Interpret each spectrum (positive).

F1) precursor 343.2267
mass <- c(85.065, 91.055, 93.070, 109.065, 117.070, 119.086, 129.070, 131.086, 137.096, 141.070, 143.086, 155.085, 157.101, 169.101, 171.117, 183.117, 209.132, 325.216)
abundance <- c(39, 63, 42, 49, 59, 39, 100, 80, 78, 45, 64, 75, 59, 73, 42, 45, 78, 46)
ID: The ion is C22H31O3+. Estimated probability 1.00. Eluted at 9.7 min.
Fragment ions: 85.065 C5H9O+; 91.055 C7H7+; 93.070 C7H9+; 109.065 C7H9O+; 117.070 C9H9+; 119.086 C9H11+; 129.070 C10H9+; 131.086 C10H11+; 137.096 C9H13O+; 141.070 C11H9+; 143.086 C11H11+; 155.085 C12H11+; 157.101 C12H13+; 169.101 C13H13+; 171.117 C13H15+; 183.117 C14H15+; 209.132 C16H17+; 325.216 C22H29O2+

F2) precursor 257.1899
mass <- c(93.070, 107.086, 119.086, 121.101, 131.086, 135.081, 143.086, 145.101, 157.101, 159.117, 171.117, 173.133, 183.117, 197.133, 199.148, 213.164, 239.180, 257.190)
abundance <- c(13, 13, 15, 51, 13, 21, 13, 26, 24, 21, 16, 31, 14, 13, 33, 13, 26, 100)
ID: The ion is C18H25O+. Class: Prenol lipids. Estimated probability 1.00. Eluted at 9.2 min.
Fragment ions: 93.070 C7H9+; 107.086 C8H11+; 119.086 C9H11+; 121.101 C9H13+; 131.086 C10H11+; 135.081 C9H11O+; 143.086 C11H11+; 145.101 C11H13+; 157.101 C12H13+; 159.117 C12H15+; 171.117 C13H15+; 173.133 C13H17+; 183.117 C14H15+; 197.133 C15H17+; 199.148 C15H19+; 213.164 C16H21+; 239.180 C18H23+; 257.190 C18H25O+ precursor

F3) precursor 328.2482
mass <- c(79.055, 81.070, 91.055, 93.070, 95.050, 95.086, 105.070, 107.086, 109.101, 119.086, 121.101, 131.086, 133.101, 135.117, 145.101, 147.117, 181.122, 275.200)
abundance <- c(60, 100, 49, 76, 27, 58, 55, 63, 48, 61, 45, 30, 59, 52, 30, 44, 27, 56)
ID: The ion is C18H34NO4+. Estimated probability 1.00. Eluted at 9.4 min.
Fragment ions: 79.055 C6H7+; 81.070 C6H9+; 91.055 C7H7+; 93.070 C7H9+; 95.050 C6H7O+; 95.086 C7H11+; 105.070 C8H9+; 107.086 C8H11+; 109.101 C8H13+; 119.086 C9H11+; 121.101 C9H13+; 131.086 C10H11+; 133.101 C10H13+; 135.117 C10H15+; 145.101 C11H13+; 147.117 C11H15+; 181.122 C11H17O2+; 275.200 C18H27O2+

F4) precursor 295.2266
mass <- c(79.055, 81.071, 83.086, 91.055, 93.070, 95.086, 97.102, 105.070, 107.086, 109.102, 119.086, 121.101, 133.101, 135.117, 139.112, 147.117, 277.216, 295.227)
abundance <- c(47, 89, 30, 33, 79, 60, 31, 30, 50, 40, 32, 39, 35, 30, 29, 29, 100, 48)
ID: The ion is C18H31O3+. Estimated probability 1.00. Eluted at 9.7 min.
Fragment ions: 79.055 C6H7+; 81.071 C6H9+; 83.086 C6H11+; 91.055 C7H7+; 93.070 C7H9+; 95.086 C7H11+; 97.102 C7H13+; 105.070 C8H9+; 107.086 C8H11+; 109.102 C8H13+; 119.086 C9H11+; 121.101 C9H13+; 133.101 C10H13+; 135.117 C10H15+; 139.112 C9H15O+; 147.117 C11H15+; 277.216 C18H29O2+; 295.227 C18H31O3+ precursor

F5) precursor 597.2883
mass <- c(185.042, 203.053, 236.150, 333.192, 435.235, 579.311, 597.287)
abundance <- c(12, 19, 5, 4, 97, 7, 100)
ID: The ion is C28H46NaO12+. Estimated probability 0.92. Eluted at 9.3 min.
Fragment ions: 185.042 C6H10NaO5+; 203.053 C6H12NaO6+; 333.192 C16H29O7+; 435.235 C22H36NaO7+; 597.287 C28H46NaO12+ precursor

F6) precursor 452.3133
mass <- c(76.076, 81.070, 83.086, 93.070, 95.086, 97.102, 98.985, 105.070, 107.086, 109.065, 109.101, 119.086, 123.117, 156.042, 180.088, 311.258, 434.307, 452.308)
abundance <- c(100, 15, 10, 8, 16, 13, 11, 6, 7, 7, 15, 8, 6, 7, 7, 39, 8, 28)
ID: Formula only (level 4): C22H46NO6P, [M+H]+. Eluted at 10.0 min.
Fragment ions: 76.076 C3H10NO+; 81.070 C6H9+; 83.086 C6H11+; 93.070 C7H9+; 95.086 C7H11+; 97.102 C7H13+; 98.985 H4O4P+; 105.070 C8H9+; 107.086 C8H11+; 109.065 C7H9O+; 109.101 C8H13+; 119.086 C9H11+; 123.117 C9H15+; 156.042 C3H11NO4P+; 311.258 C19H35O3+

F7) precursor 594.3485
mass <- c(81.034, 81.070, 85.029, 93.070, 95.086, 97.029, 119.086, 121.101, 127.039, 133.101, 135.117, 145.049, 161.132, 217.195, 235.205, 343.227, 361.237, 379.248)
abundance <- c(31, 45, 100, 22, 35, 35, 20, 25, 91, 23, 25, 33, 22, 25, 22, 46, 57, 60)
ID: Ion C28H52NO12+, likely [M+NH4]+ of C28H48O12; structure open. Estimated probability 1.00. Eluted at 9.6 min.
Fragment ions: 81.034 C5H5O+; 81.070 C6H9+; 85.029 C4H5O2+; 93.070 C7H9+; 95.086 C7H11+; 97.029 C5H5O2+; 119.086 C9H11+; 121.101 C9H13+; 127.039 C6H7O3+; 133.101 C10H13+; 135.117 C10H15+; 145.049 C6H9O4+; 161.132 C12H17+; 217.195 C16H25+; 235.205 C16H27O+

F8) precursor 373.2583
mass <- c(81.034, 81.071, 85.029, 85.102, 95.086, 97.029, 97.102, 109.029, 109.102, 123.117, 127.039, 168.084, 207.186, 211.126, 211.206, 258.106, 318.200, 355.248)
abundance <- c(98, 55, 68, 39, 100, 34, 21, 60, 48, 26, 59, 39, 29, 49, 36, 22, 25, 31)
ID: The ion is C20H37O6+. Estimated probability 0.99. Eluted at 9.7 min.
Fragment ions: 81.034 C5H5O+; 81.071 C6H9+; 85.029 C4H5O2+; 85.102 C6H13+; 95.086 C7H11+; 97.029 C5H5O2+; 97.102 C7H13+; 109.029 C6H5O2+; 109.102 C8H13+; 123.117 C9H15+; 127.039 C6H7O3+; 211.206 C14H27O+; 355.248 C20H35O5+

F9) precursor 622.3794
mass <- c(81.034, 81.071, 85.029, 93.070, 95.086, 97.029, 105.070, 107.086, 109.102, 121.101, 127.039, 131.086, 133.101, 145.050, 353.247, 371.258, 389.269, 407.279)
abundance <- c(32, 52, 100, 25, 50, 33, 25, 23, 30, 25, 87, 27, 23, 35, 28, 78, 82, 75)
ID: Ion C30H56NO12+, likely [M+NH4]+ of C30H52O12; structure open. Estimated probability 0.99. Eluted at 10.1 min.
Fragment ions: 81.034 C5H5O+; 81.071 C6H9+; 85.029 C4H5O2+; 93.070 C7H9+; 95.086 C7H11+; 97.029 C5H5O2+; 105.070 C8H9+; 107.086 C8H11+; 109.102 C8H13+; 121.101 C9H13+; 127.039 C6H7O3+; 131.086 C10H11+; 133.101 C10H13+; 145.050 C6H9O4+

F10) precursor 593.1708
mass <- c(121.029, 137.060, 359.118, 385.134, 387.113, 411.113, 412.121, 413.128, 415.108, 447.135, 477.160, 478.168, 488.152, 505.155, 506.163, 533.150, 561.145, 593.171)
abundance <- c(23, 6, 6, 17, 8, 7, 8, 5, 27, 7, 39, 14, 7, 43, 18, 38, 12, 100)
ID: The ion is best explained as C24H33O17+. Eluted at 9.9 min.
Fragment ions: 121.029 C7H5O2+; 137.060 C8H9O2+; 359.118 C12H23O12+; 385.134 C14H25O12+; 387.113 C13H23O13+; 411.113 C15H23O13+; 412.121 C15H24O13+•; 415.108 C14H23O14+; 447.135 C15H27O15+; 477.160 C20H29O13+; 478.168 C20H30O13+•; 488.152 C21H28O13+•; 505.155 C21H29O14+; 506.163 C21H30O14+•; 533.150 C22H29O15+; 561.145 C23H29O16+; 593.171 C24H33O17+ precursor

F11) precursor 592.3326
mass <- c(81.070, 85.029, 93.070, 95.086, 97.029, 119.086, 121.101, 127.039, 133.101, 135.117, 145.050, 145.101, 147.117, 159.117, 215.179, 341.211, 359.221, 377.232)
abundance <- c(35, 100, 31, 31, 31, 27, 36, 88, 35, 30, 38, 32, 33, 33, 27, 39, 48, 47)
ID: Ion C28H50NO12+, likely [M+NH4]+ of C28H46O12; structure open. Estimated probability 1.00. Eluted at 9.2 min.
Fragment ions: 81.070 C6H9+; 85.029 C4H5O2+; 93.070 C7H9+; 95.086 C7H11+; 97.029 C5H5O2+; 119.086 C9H11+; 121.101 C9H13+; 127.039 C6H7O3+; 133.101 C10H13+; 135.117 C10H15+; 145.050 C6H9O4+; 145.101 C11H13+; 147.117 C11H15+; 159.117 C12H15+; 215.179 C16H23+

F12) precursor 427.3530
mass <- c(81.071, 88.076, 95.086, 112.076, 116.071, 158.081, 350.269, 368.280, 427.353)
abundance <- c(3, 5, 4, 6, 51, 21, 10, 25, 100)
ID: The ion is C24H47N2O4+. Estimated probability 0.99. Eluted at 9.2 min.
Fragment ions: 81.071 C6H9+; 88.076 C4H10NO+; 95.086 C7H11+; 112.076 C6H10NO+; 116.071 C5H10NO2+; 158.081 C7H12NO3+; 350.269 C21H36NO3+; 368.280 C21H38NO4+; 427.353 C24H47N2O4+ precursor

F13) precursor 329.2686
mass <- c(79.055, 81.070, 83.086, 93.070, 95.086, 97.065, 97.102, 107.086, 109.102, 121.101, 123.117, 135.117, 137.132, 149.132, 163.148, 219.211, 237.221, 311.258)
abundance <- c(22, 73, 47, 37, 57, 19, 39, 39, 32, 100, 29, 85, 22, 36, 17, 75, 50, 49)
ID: The ion is C19H37O4+. Estimated probability 1.00. Eluted at 10.1 min.
Fragment ions: 79.055 C6H7+; 81.070 C6H9+; 83.086 C6H11+; 93.070 C7H9+; 95.086 C7H11+; 97.065 C6H9O+; 97.102 C7H13+; 107.086 C8H11+; 109.102 C8H13+; 121.101 C9H13+; 123.117 C9H15+; 135.117 C10H15+; 137.132 C10H17+; 149.132 C11H17+; 163.148 C12H19+; 219.211 C16H27+; 237.221 C16H29O+; 311.258 C19H35O3+

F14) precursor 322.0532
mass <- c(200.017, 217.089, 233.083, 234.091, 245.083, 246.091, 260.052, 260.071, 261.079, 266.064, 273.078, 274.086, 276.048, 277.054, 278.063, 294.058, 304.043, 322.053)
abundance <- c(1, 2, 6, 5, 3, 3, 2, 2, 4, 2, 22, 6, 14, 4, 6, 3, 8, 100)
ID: Ion C18H12NO3S+, likely [M+H]+ of C18H11NO3S; structure open. Estimated probability 0.71. Eluted at 9.2 min.
Fragment ions: 200.017 C11H6NOS+; 217.089 C16H11N+•; 233.083 C16H11NO+•; 234.091 C16H12NO+; 245.083 C17H11NO+•; 246.091 C17H12NO+; 260.071 C17H10NO2+; 261.079 C17H11NO2+•; 266.064 C16H12NOS+; 273.078 C18H11NO2+•; 274.086 C18H12NO2+; 276.048 C17H10NOS+; 278.063 C17H12NOS+; 294.058 C17H12NO2S+; 304.043 C18H10NO2S+; 322.053 C18H12NO3S+ precursor

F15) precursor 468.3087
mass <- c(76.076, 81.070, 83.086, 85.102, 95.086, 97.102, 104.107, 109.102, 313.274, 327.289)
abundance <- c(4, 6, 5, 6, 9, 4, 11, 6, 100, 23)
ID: The ion is C22H47NO7P+. Class: Glycerophospholipids. Estimated probability 1.00. Eluted at 10.2 min.
Fragment ions: 76.076 C3H10NO+; 81.070 C6H9+; 83.086 C6H11+; 85.102 C6H13+; 95.086 C7H11+; 97.102 C7H13+; 104.107 C5H14NO+; 109.102 C8H13+; 313.274 C19H37O3+; 327.289 C20H39O3+

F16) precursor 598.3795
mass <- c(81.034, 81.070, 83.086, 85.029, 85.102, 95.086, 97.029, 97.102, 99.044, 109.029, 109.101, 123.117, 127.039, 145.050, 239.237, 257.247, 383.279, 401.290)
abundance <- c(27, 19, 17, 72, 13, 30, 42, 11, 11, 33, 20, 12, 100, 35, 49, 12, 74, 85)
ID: Ion C28H56NO12+, likely [M+NH4]+ of C28H52O12; structure open. Estimated probability 0.96. Eluted at 10.2 min.
Fragment ions: 81.034 C5H5O+; 81.070 C6H9+; 83.086 C6H11+; 85.029 C4H5O2+; 85.102 C6H13+; 95.086 C7H11+; 97.029 C5H5O2+; 97.102 C7H13+; 99.044 C5H7O2+; 109.029 C6H5O2+; 109.101 C8H13+; 123.117 C9H15+; 127.039 C6H7O3+; 145.050 C6H9O4+; 239.237 C16H31O+; 257.247 C16H33O2+; 401.290 C22H41O6+

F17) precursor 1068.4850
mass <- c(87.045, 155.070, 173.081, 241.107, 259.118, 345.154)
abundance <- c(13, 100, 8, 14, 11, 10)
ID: Ion C48H78NO25+, likely [M+NH4]+ of C48H74O25; structure open. Class: Carboxylic acids and derivatives. Estimated probability 0.90. Eluted at 10.0 min.
Fragment ions: 87.045 C4H7O2+; 155.070 C8H11O3+; 173.081 C8H13O4+; 241.107 C12H17O5+; 259.118 C12H19O6+; 345.154 C16H25O8+
Chance of each structure for C48H74O25 [M+NH4]+: CC(O)CC(=O)OC(C)CC(=O)OC(C)CC(=O)OC(C)CC(=O)OC(C)CC(=O)OC(C)CC(=O)OC(C)CC(=O)OC(C)CC(=O)OC(C)CC(=O)OC(C)CC(=O)OC(C)CC(=O)OC(C)CC(=O)O (in silico) (0.21); something else (0.79)

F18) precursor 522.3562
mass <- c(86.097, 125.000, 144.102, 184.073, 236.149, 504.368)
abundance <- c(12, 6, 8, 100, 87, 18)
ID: The ion is C26H53NO7P+. Class: Glycerophospholipids. Estimated probability 1.00. Eluted at 10.2 min.
Fragment ions: 86.097 C5H12N+; 125.000 C2H6O4P+; 144.102 C7H14NO2+; 184.073 C5H15NO4P+

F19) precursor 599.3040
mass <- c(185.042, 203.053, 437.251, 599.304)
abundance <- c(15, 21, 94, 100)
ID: Ion C28H48NaO12+, likely [M+Na]+ of C28H48O12; structure open. Estimated probability 0.98. Eluted at 9.6 min.
Fragment ions: 185.042 C6H10NaO5+; 203.053 C6H12NaO6+; 437.251 C22H38NaO7+; 599.304 C28H48NaO12+ precursor
Chance of each structure for C28H48O12 [M+Na]+: CCCCCCCCCCCCCCCC(=O)OCC(O)C1OC(=O)C(OC2OC(CO)C(O)C(O)C2O)=C1O (0.18); CCCCCC=CCC=CCCCCCC(=O)OCC1OC(CO)(OC2OC(CO)C(O)C(O)C2O)C(O)C1O (0.08); CCCCCC=CCC=CCCCCCC(=O)OCC1OC(OC2(CO)OC(CO)C(O)C2O)C(O)C(O)C1O (in silico) (0.03); something else (0.71)

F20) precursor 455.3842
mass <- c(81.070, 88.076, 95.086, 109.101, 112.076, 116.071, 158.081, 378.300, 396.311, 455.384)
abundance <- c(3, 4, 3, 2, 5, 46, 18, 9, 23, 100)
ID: The ion is C26H51N2O4+. Class: Carboxylic acids and derivatives. Estimated probability 1.00. Eluted at 10.0 min.
Fragment ions: 81.070 C6H9+; 88.076 C4H10NO+; 95.086 C7H11+; 109.101 C8H13+; 112.076 C6H10NO+; 116.071 C5H10NO2+; 158.081 C7H12NO3+; 378.300 C23H40NO3+; 396.311 C23H42NO4+; 455.384 C26H51N2O4+ precursor

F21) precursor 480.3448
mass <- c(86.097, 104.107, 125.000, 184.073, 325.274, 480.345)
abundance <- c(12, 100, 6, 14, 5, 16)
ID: The ion is C24H51NO6P+. Class: Glycerophospholipids. Estimated probability 1.00. Eluted at 10.0 min.
Fragment ions: 86.097 C5H12N+; 104.107 C5H14NO+; 125.000 C2H6O4P+; 184.073 C5H15NO4P+; 325.274 C20H37O3+; 480.345 C24H51NO6P+ precursor

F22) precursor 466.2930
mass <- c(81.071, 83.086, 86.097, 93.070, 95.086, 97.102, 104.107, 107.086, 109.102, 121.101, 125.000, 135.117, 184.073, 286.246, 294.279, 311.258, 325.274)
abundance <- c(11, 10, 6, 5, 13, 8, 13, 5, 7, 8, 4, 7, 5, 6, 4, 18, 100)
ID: LPE 17:1, C22H44NO7P, [M+H]+; lysophosphatidylethanolamine by its class-specific fragments. Eluted at 10.0 min.
Fragment ions: 81.071 C6H9+; 83.086 C6H11+; 93.070 C7H9+; 95.086 C7H11+; 97.102 C7H13+; 107.086 C8H11+; 109.102 C8H13+; 121.101 C9H13+; 135.117 C10H15+; 294.279 C19H36NO+; 311.258 C19H35O3+; 325.274 C20H37O3+

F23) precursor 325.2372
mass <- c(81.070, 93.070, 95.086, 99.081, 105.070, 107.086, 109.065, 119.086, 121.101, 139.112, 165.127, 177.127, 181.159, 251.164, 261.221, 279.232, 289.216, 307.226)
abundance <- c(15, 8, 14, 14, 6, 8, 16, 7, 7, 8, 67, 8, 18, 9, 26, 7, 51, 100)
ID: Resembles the [M+H]+ spectrum of FA 18:2;O (m/z 297.2424); the precursor differs by +CO. Formula C19H32O4, [M+H]+. The scaffold is a hypothesis. Eluted at 10.1 min.
Fragment ions: 81.070 C6H9+; 93.070 C7H9+; 95.086 C7H11+; 99.081 C6H11O+; 105.070 C8H9+; 107.086 C8H11+; 109.065 C7H9O+; 119.086 C9H11+; 121.101 C9H13+; 139.112 C9H15O+; 165.127 C11H17O+; 177.127 C12H17O+; 181.159 C12H21O+; 251.164 C15H23O3+; 261.221 C18H29O+; 279.232 C18H31O2+; 289.216 C19H29O2+; 307.226 C19H31O3+

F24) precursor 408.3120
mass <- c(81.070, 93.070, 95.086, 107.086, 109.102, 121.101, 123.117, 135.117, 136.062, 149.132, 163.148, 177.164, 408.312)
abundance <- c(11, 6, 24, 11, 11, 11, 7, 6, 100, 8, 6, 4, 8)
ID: Ion C25H38N5+, likely [M+H]+ of C25H37N5; structure open. Estimated probability 0.87. Eluted at 10.0 min.
Fragment ions: 81.070 C6H9+; 93.070 C7H9+; 95.086 C7H11+; 107.086 C8H11+; 109.102 C8H13+; 121.101 C9H13+; 123.117 C9H15+; 135.117 C10H15+; 136.062 C5H6N5+; 149.132 C11H17+; 163.148 C12H19+; 177.164 C13H21+; 408.312 C25H38N5+ precursor
Chance of each structure for C25H37N5 [M+H]+: C=C1CCC2C(C)(C)CCCC2(C)C1CCC(C)=CCn1cnc2ncnc(N)c21 (in silico) (0.07); CC(C)=CCCC(C)=CCCC(C)=CCCC(C)=CCn1cnc2ncnc(N)c21 (0.05); CC(=CCn1cnc2ncnc(N)c21)CCC1(C)C(C)CCC2(C)C(C)=CCCC21 (in silico) (0.04); CC(=CCn1cnc2ncnc(N)c21)CCC1(C)C2=CCCC(C)(C)C2CCC1C (in silico) (0.03); something else (0.81)

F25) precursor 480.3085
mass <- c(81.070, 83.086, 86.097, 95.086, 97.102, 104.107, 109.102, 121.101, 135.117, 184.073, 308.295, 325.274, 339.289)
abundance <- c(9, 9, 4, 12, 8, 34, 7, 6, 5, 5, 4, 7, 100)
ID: The ion is C23H47NO7P+. Estimated probability 1.00. Eluted at 10.1 min.
Fragment ions: 81.070 C6H9+; 83.086 C6H11+; 86.097 C5H12N+; 95.086 C7H11+; 97.102 C7H13+; 104.107 C5H14NO+; 109.102 C8H13+; 121.101 C9H13+; 135.117 C10H15+; 184.073 C5H15NO4P+; 308.295 C20H38NO+; 325.274 C20H37O3+; 339.289 C21H39O3+

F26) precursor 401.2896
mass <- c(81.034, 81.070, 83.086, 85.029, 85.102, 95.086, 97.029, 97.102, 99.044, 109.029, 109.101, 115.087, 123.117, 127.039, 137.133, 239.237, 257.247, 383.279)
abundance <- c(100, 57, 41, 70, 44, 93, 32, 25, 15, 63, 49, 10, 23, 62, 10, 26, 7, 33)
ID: The ion is C22H41O6+. Estimated probability 1.00. Eluted at 10.2 min.
Fragment ions: 81.034 C5H5O+; 81.070 C6H9+; 83.086 C6H11+; 85.029 C4H5O2+; 85.102 C6H13+; 95.086 C7H11+; 97.029 C5H5O2+; 97.102 C7H13+; 99.044 C5H7O2+; 109.029 C6H5O2+; 109.101 C8H13+; 123.117 C9H15+; 127.039 C6H7O3+; 137.133 C10H17+; 239.237 C16H31O+; 257.247 C16H33O2+; 383.279 C22H39O5+

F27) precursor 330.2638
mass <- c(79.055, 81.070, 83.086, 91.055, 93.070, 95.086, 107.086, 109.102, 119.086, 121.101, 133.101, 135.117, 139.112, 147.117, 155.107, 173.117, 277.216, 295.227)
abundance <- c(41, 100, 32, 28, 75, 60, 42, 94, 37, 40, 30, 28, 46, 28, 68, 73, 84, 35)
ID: Ion C18H36NO4+, likely [M+NH4]+ of C18H32O4; structure open. Estimated probability 0.97. Eluted at 9.8 min.
Fragment ions: 79.055 C6H7+; 81.070 C6H9+; 83.086 C6H11+; 91.055 C7H7+; 93.070 C7H9+; 95.086 C7H11+; 107.086 C8H11+; 109.102 C8H13+; 119.086 C9H11+; 121.101 C9H13+; 133.101 C10H13+; 135.117 C10H15+; 139.112 C9H15O+; 147.117 C11H15+; 155.107 C9H15O2+; 173.117 C9H17O3+; 277.216 C18H29O2+; 295.227 C18H31O3+

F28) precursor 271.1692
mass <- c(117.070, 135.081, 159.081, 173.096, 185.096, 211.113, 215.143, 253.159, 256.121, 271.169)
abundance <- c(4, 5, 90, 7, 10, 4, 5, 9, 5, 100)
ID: The ion is C18H23O2+. Estimated probability 1.00. Eluted at 9.1 min.
Fragment ions: 117.070 C9H9+; 135.081 C9H11O+; 159.081 C11H11O+; 173.096 C12H13O+; 185.096 C13H13O+; 211.113 C15H15O+; 215.143 C15H19O+; 253.159 C18H21O+; 271.169 C18H23O2+ precursor

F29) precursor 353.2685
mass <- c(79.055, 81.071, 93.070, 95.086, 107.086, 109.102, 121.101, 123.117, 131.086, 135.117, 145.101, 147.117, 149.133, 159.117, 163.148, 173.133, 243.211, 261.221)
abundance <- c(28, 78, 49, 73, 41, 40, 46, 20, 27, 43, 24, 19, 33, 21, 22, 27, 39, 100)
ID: The ion is C21H37O4+. Class: Fatty Acyls. Estimated probability 1.00. Eluted at 10.0 min.
Fragment ions: 79.055 C6H7+; 81.071 C6H9+; 93.070 C7H9+; 95.086 C7H11+; 107.086 C8H11+; 109.102 C8H13+; 121.101 C9H13+; 123.117 C9H15+; 131.086 C10H11+; 135.117 C10H15+; 145.101 C11H13+; 147.117 C11H15+; 149.133 C11H17+; 159.117 C12H15+; 163.148 C12H19+; 173.133 C13H17+; 243.211 C18H27+; 261.221 C18H29O+

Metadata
Source given for the study: environmental samples
Mass spectrometer: Q Exactive
Preparation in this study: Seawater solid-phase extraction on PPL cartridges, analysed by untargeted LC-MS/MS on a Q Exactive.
Extract: PPL solid-phase extraction
Material: coastal sea water DOM
Data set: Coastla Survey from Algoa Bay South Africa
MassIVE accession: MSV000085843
